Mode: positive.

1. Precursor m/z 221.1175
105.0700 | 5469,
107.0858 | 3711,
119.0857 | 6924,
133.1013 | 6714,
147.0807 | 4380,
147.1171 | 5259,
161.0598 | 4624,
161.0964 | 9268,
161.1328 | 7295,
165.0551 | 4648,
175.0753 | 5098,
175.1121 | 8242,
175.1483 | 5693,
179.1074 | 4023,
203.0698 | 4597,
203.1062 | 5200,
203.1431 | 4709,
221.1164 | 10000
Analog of Terrecyclic Acid (C=C1C(=O)CC2C3CCC(C(=O)O)C12CC3(C)C); mass difference -28.0313, -C2H4. Likely C13H16O3, observed as [M+H]+. Treat the relationship as a lead only. Retention time: 4 s.
Peak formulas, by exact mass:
- 105.0700 C8H9+
- 107.0858 C8H11+
- 119.0857 C9H11+
- 147.0807 C10H11O+ (C3H6O2 lost)
- 147.1171 C11H15+ (C2H2O3 lost)
- 161.0964 C11H13O+ (C2H4O2 lost)
- 165.0551 C9H9O3+ (C4H8 lost)
- 175.0753 C11H11O2+ (C2H6O lost)
- 175.1121 C12H15O+ (CH2O2 lost)
- 179.1074 C11H15O2+ (C2H2O lost)
- 203.1062 C13H15O2+ (H2O lost)
- 221.1164 C13H17O3+ precursor

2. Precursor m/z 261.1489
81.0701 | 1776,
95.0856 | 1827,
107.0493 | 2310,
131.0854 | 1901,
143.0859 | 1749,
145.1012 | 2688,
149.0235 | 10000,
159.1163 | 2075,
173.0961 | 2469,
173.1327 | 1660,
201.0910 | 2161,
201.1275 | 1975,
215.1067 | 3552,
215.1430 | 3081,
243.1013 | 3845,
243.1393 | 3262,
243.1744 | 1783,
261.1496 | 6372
Ion formula C16H21O3+; adduct and structure open. Retention time: 11 s.
Peak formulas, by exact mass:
- 81.0701 C6H9+
- 95.0856 C7H11+
- 107.0493 C7H7O+
- 131.0854 C10H11+
- 143.0859 C11H11+
- 145.1012 C11H13+
- 149.0235 C8H5O3+
- 159.1163 C12H15+
- 173.0961 C12H13O+ (C4H8O2 lost)
- 173.1327 C13H17+ (C3H4O3 lost)
- 201.0910 C13H13O2+ (C3H8O lost)
- 201.1275 C14H17O+ (C2H4O2 lost)
- 215.1067 C14H15O2+ (C2H6O lost)
- 215.1430 C15H19O+ (CH2O2 lost)
- 261.1496 C16H21O3+ precursor

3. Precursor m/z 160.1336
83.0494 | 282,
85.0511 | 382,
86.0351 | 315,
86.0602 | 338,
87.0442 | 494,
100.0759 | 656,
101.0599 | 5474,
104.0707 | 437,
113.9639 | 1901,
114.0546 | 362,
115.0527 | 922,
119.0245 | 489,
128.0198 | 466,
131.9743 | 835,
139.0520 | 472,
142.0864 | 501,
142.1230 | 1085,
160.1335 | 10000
Ion formula C8H18NO2+; adduct and structure open. Retention time: 54 s.
Peak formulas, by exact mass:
- 83.0494 C5H7O+ (C3H11NO lost)
- 86.0602 C4H8NO+ (C4H10O lost)
- 87.0442 C4H7O2+ (C4H11N lost)
- 100.0759 C5H10NO+ (C3H8O lost)
- 101.0599 C5H9O2+ (C3H9N lost)
- 104.0707 C4H10NO2+ (C4H8 lost)
- 142.1230 C8H16NO+ (H2O lost)
- 160.1335 C8H18NO2+ precursor

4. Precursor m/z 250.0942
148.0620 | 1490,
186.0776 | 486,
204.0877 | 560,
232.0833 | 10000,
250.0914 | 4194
Likely formula C10H11N5O3 ([M+H]+, ion C10H12N5O3+). Retention time: 58 s.
Peak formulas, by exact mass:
- 148.0620 C6H6N5+
- 186.0776 C9H8N5+ (CH2O2 + H2O lost)
- 204.0877 C9H10N5O+ (CH2O2 lost)
- 232.0833 C10H10N5O2+ (H2O lost)
- 250.0914 C10H12N5O3+ precursor
Ranked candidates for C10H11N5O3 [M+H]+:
- O=C(O)C(=CCNc1ncnc2nc[nH]c12)CO (in silico): 0.08
- 8,5'-Cyclo-2'-deoxyadenosine, Nc1ncnc2c1nc1n2C2CC(O)C(O2)C1O: 0.06
- none of these: 0.86

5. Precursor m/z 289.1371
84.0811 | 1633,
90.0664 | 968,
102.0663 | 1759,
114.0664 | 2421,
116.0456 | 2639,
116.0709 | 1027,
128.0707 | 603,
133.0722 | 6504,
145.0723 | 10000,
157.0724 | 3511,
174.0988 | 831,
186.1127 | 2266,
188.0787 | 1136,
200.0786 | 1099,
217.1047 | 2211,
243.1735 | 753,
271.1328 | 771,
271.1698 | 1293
Ion formula C8H17N8O4+; adduct and structure open. Retention time: 68 s.
Peak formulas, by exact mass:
- 102.0663 C3H8N3O+
- 114.0664 C4H8N3O+
- 116.0456 C3H6N3O2+
- 145.0723 C4H9N4O2+
- 157.0724 C5H9N4O2+
- 174.0988 C5H12N5O2+
- 188.0787 C5H10N5O3+
- 200.0786 C6H10N5O3+ (C2H7N3O lost)
- 217.1047 C6H13N6O3+ (C2H4N2O lost)

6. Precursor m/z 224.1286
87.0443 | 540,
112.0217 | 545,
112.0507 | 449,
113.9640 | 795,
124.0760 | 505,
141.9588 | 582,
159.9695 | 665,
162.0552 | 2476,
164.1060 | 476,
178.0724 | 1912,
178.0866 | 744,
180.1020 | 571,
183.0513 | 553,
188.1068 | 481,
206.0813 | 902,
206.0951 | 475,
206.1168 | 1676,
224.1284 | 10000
Ion formula C12H18NO3+; adduct and structure open. Retention time: 69 s.
Peak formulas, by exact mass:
- 87.0443 C4H7O2+
- 124.0760 C7H10NO+
- 162.0552 C9H8NO2+ (C3H10O lost)
- 178.0866 C10H12NO2+ (C2H6O lost)
- 180.1020 C10H14NO2+ (C2H4O lost)
- 188.1068 C12H14NO+ (2 H2O lost)
- 206.1168 C12H16NO2+ (H2O lost)
- 224.1284 C12H18NO3+ precursor

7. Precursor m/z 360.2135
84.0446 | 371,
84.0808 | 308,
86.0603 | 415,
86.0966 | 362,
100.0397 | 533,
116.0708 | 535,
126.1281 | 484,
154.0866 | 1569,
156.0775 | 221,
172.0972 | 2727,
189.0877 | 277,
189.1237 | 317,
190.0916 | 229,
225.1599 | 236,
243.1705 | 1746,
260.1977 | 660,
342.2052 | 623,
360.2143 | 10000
Ion formula C16H30N3O6+; adduct and structure open. Likely class: Carboxylic acids and derivatives. Retention time: 73 s.
Peak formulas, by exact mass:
- 84.0446 C4H6NO+
- 84.0808 C5H10N+
- 86.0603 C4H8NO+
- 86.0966 C5H12N+
- 100.0397 C4H6NO2+
- 116.0708 C5H10NO2+
- 126.1281 C8H16N+
- 154.0866 C8H12NO2+
- 156.0775 C6H10N3O2+
- 172.0972 C8H14NO3+
- 189.0877 C7H13N2O4+
- 189.1237 C8H17N2O3+
- 225.1599 C12H21N2O2+
- 243.1705 C12H23N2O3+
- 260.1977 C12H26N3O3+
- 360.2143 C16H30N3O6+ precursor

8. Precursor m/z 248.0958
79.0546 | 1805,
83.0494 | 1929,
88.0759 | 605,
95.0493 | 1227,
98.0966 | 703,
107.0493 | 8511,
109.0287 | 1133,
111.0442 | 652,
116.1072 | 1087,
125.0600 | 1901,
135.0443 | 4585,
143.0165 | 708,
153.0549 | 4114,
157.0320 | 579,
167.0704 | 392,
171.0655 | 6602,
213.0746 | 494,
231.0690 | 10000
Ion formula C10H18NO4S+; adduct and structure open. Retention time: 144 s.
Peak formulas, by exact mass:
- 79.0546 C6H7+
- 83.0494 C5H7O+
- 95.0493 C6H7O+
- 107.0493 C7H7O+
- 109.0287 C6H5O2+
- 111.0442 C6H7O2+
- 125.0600 C7H9O2+
- 135.0443 C8H7O2+
- 143.0165 C6H7O2S+
- 153.0549 C8H9O3+ (C2H9NOS lost)
- 157.0320 C7H9O2S+ (C3H9NO2 lost)
- 171.0655 C8H11O4+ (C2H7NS lost)
- 231.0690 C10H15O4S+ (NH3 lost)

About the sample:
Source given for the study: environmental samples
Acquired on: Q Exactive
Preparation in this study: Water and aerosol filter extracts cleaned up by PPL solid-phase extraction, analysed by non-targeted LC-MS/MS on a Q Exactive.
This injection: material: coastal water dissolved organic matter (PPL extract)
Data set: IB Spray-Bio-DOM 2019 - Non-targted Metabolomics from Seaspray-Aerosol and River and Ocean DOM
